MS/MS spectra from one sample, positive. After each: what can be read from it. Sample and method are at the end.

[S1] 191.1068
[84.044, 100] C4H6NO+,[84.065, 4],[85.050, 4],
[102.055, 5] C4H8NO2+ loss of C3H7NO2,[127.088, 9] C6H11N2O+ loss of CH2O2 + H2O,[128.071, 33] C6H10NO2+ loss of CH5NO2,
[129.075, 7],[130.050, 16] C5H8NO3+ loss of C2H7NO,[131.051, 3],
[156.066, 7] C7H10NO3+ loss of H2O + NH3,[173.095, 9],[174.076, 45] C7H12NO4+ loss of NH3,
[174.102, 4],[175.078, 4]
-> C7H15N2O4+; most likely C7H14N2O4 as [M+H]+. No structure assigned. Class: Carboxylic acids and derivatives. Elutes at 49 s.
Chance of each structure for C7H14N2O4 [M+H]+: n5-(2-hydroxyethyl)-l-glutamine, NC(CCC(=O)NCCO)C(=O)O: 41% | other: 59%

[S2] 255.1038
[80.049, 10] C5H6N+,[80.059, 5],[84.044, 77] C4H6NO+,
[108.045, 26] C6H6NO+,[124.040, 12] C6H6NO2+,[126.055, 100] C6H8NO2+,
[127.057, 15],[130.051, 46] C5H8NO3+,[167.080, 5],
[191.081, 5],[192.065, 10],[238.071, 42],
[238.091, 6],[241.081, 10]
-> Best formula C8H18N2O5S as [M+H]+; not identified further. Elutes at 103 s.

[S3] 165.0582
[77.040, 4] C6H5+ loss of C3H4O3,[91.055, 26] C7H7+ loss of C2H2O3,[91.065, 5],
[94.042, 9],[95.049, 100] C6H7O+ loss of C3H2O2,[96.054, 12],
[102.045, 5],[107.059, 8],[119.048, 50] C8H7O+ loss of CH2O2,
[120.053, 5],[121.064, 5] C8H9O+ loss of CO2,[123.045, 91] C7H7O2+ loss of C2H2O,
[124.047, 8],[147.045, 8] C9H7O2+ loss of H2O
-> Ion formula C9H9O3+; adduct and structure open. Elutes at 138 s.

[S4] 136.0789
[89.041, 5],[91.054, 100] C7H7+ loss of CH3NO,[92.058, 8],
[107.049, 23] C7H7O+ loss of CH3N,[109.065, 9] C7H9O+ loss of HCN,[118.067, 9] C8H8N+ loss of H2O,
[119.049, 17] C8H7O+ loss of NH3,[119.071, 4]
-> Ion formula C8H10NO+; adduct and structure open. Elutes at 141 s.

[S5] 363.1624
[91.054, 13] C7H7+,[95.051, 8] C6H7O+,[119.048, 20] C8H7O+,
[123.044, 30] C7H7O2+,[136.075, 65] C8H10NO+,[137.080, 9],
[147.043, 13] C9H7O2+,[165.055, 73] C9H9O3+,[165.080, 3],
[166.059, 5],[182.081, 100] C9H12NO3+,[183.086, 8]
-> Ion formula C18H23N2O6+; adduct and structure open. Class: Carboxylic acids and derivatives. Elutes at 142 s.

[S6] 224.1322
[79.054, 13] C6H7+,[91.053, 76] C7H7+,[93.069, 89] C7H9+,
[103.055, 12] C8H7+,[104.065, 11],[120.960, 8],
[121.065, 78] C8H9O+,[136.049, 8],[164.039, 9],
[165.055, 100] C9H9O3+ loss of C3H9N,[165.087, 9],[166.061, 15],
[175.167, 9],[206.067, 8]
-> Ion formula C12H18NO3+; adduct and structure open. Elutes at 219 s.

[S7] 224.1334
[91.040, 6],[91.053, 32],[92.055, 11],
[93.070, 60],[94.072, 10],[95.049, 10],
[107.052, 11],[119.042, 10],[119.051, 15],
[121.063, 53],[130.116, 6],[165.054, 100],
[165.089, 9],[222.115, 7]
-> No confident match or formula. Elutes at 252 s.

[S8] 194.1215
[77.037, 9] C6H5+,[79.065, 5],[89.037, 4] C7H5+,
[89.059, 4],[107.049, 57] C7H7O+ loss of C4H9NO,[108.052, 8],
[109.055, 5],[110.069, 4],[135.044, 100] C8H7O2+ loss of C3H9N,
[136.048, 23],[149.074, 4],[176.072, 4],
[177.073, 4],[178.099, 4]
-> Ion formula C11H16NO2+; adduct and structure open. Elutes at 271 s.
Chance of each structure: (4-carboxyphenyl)methyl-trimethylazanium, C[N+](C)(C)Cc1ccc(C(=O)O)cc1 as [M]+: 14% | 2-phenyl-2-(trimethylazaniumyl)acetate, C[N+](C)(C)C(C(=O)[O-])c1ccccc1 as [M+H]+: 3% | C[N+](C)(C)CC(=O)c1ccc(O)cc1 as [M]+ (in silico): 3% | other: 80%

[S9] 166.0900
[91.054, 11] C7H7+ benzyl/tropylium,[93.069, 5] C7H9+ (piece *Cc1ccccc1),[103.054, 35] C8H7+ loss of CH5NO2,
[104.059, 4],[107.049, 3],[120.081, 100] C8H10N+ phenylalanine immonium,
[121.084, 15]
-> [M+H]+ of C9H11NO2: Phenylalanine, NC(Cc1ccccc1)C(=O)O. Class: Carboxylic acids and derivatives. Elutes at 292 s.
Chance of each structure for C9H11NO2 [M+H]+: Phenylalanine, NC(Cc1ccccc1)C(=O)O: 94% | other: 6%

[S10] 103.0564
[77.040, 13] C6H5+ loss of C2H2,[95.049, 10],[103.054, 100] C8H7+ (precursor)
-> Ion formula C8H7+; adduct and structure open. May be an in-source fragment. Elutes at 294 s.

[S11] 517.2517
[121.076, 34],[187.086, 5] C11H11N2O+,[232.108, 19],
[233.092, 6] C10H12F3N2O+,[233.113, 4],[250.119, 100],
[251.121, 14]
-> C32H32F3N2O+ fits the precursor and fragments; [M+H]+ of C32H31F3N2O. Structure not assigned. Elutes at 338 s.

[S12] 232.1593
[85.028, 100] C4H5O2+,[86.032, 7],[144.100, 7] C7H14NO2+ loss of C4H8O2,
[173.081, 23] C8H13O4+ loss of C3H9N,[173.094, 3],[174.085, 5]
-> Ion formula C11H22NO4+; adduct and structure open. Class: Fatty Acyls. Elutes at 340 s.

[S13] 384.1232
[136.061, 11],[148.063, 5],[162.077, 28],
[163.080, 4],[188.056, 18],[192.050, 17],
[234.061, 4],[252.073, 100] C9H10N5O4+ (piece *n1cnc2c(NC(CC(=O)O)C(=O)O)ncnc21),[253.075, 14]
-> [M+H]+ of C14H17N5O8: S-N6-succinyladenosine, O=C(O)CC(Nc1ncnc2c1ncn2C1OC(CO)C(O)C1O)C(=O)O. Class: Purine nucleosides. Elutes at 346 s.
Chance of each structure for C14H17N5O8 [M+H]+: S-N6-succinyladenosine, O=C(O)CC(Nc1ncnc2c1ncn2C1OC(CO)C(O)C1O)C(=O)O: 95% | other: 5%

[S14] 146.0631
[89.038, 30] C7H5+ loss of C2H3NO,[90.047, 15],[91.054, 53] C7H7+ loss of C2HNO,
[92.059, 10],[115.051, 21],[116.055, 10],
[117.058, 17],[117.070, 24],[118.064, 100] C8H8N+ loss of CO,
[118.076, 14],[119.068, 19],[143.074, 16],
[144.080, 58],[146.060, 13] C9H8NO+ (precursor)
-> Ion formula C9H8NO+; adduct and structure open. May be an in-source fragment. Elutes at 368 s.

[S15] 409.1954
[118.065, 7] C8H8N+,[132.081, 4],[143.072, 3],
[144.081, 13] C10H10N+,[146.059, 42] C9H8NO+,[147.063, 4],
[159.091, 6] C10H11N2+,[170.060, 4],[188.071, 100] C11H10NO2+,
[189.074, 11],[205.098, 56] C11H13N2O2+,[205.118, 4] C8H17N2O4+,
[206.099, 7]
-> Ion formula C22H25N4O4+; adduct and structure open. Elutes at 369 s.

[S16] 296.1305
[84.045, 29] C4H6NO+,[95.048, 9] C6H7O+,[120.044, 26] C7H6NO+,
[122.060, 42] C7H8NO+,[130.050, 21] C5H8NO3+,[135.055, 28] C7H7N2O+,
[136.061, 100] C4H10NO4+,[150.055, 52] C8H8NO2+,[151.062, 35],
[167.081, 51] C8H11N2O2+,[189.102, 8] C11H13N2O+,[201.064, 14] C11H9N2O2+ loss of C2H9NO3,
[233.092, 34] C12H13N2O3+ loss of CH5NO2,[264.096, 10] C12H14N3O4+ loss of CH4O
-> C13H18N3O5+; most likely C13H17N3O5 as [M+H]+. No structure assigned. Class: Carboxylic acids and derivatives. Elutes at 370 s.
Chance of each structure for C13H17N3O5 [M+H]+: COC(=O)c1ccc(NNC(=O)CCC(N)C(=O)O)cc1 (in silico): 19% | other: 81%

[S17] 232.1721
[91.055, 28] C7H7+,[106.072, 6],[115.054, 19] C9H7+,
[128.061, 5],[131.050, 6] C9H7O+,[139.110, 6] C9H15O+ loss of C6H7N,
[145.101, 7] C11H13+ loss of C4H9NO,[157.084, 9],[167.048, 6],
[171.085, 6],[173.096, 100] C12H13O+ loss of C3H9N,[174.100, 24],
[208.038, 6],[232.170, 12] C15H22NO+ (precursor)
-> Ion formula C15H22NO+; adduct and structure open. Elutes at 436 s.

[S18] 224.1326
[79.054, 10] C6H7+,[91.055, 46] C7H7+,[93.070, 37] C7H9+,
[93.084, 11],[103.054, 11] C8H7+,[104.049, 12] C7H6N+,
[119.048, 15] C8H7O+,[121.065, 36] C8H9O+,[122.068, 11],
[135.044, 7] C8H7O2+ loss of C4H11NO,[163.079, 9],[165.055, 100] C9H9O3+ loss of C3H9N,
[165.077, 8],[166.055, 13]
-> Ion formula C12H18NO3+; adduct and structure open. Elutes at 477 s.

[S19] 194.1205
[89.037, 10] C7H5+,[95.048, 15] C6H7O+ loss of C5H9NO,[105.069, 37] C8H9+ loss of C3H7NO2,
[107.049, 67] C7H7O+ loss of C4H9NO,[110.045, 10],[131.085, 9] C10H11+ loss of CH5NO2,
[133.065, 32] C9H9O+ loss of C2H7NO,[135.046, 100] C8H7O2+ loss of C3H9N,[136.049, 13],
[161.093, 9],[166.007, 9],[176.985, 9],
[192.143, 11],[194.124, 13]
-> Ion formula C11H16NO2+; adduct and structure open. Elutes at 582 s.

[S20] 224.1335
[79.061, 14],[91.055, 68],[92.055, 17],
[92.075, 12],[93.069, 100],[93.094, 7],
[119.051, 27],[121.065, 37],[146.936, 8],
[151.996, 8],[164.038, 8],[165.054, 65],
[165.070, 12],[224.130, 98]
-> Not annotated. Elutes at 694 s.

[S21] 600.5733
[264.270, 31] C18H34N+,[265.253, 19] C18H33O+,[282.281, 100] C18H36NO+,
[292.299, 16] C20H38N+,[300.288, 16] C18H38NO2+,[301.299, 14],
[327.271, 19] C23H35O+,[342.301, 15],[357.143, 16],
[415.262, 20],[565.530, 16] C40H69O+ loss of H2O + NH3,[582.549, 38],
[582.574, 25],[583.556, 28]
-> Cer 40:3;O2, C40H75NO3, [M+H-H2O]+; ceramide by its class-specific fragments. Sum composition; the individual chains are not resolved. Elutes at 993 s.
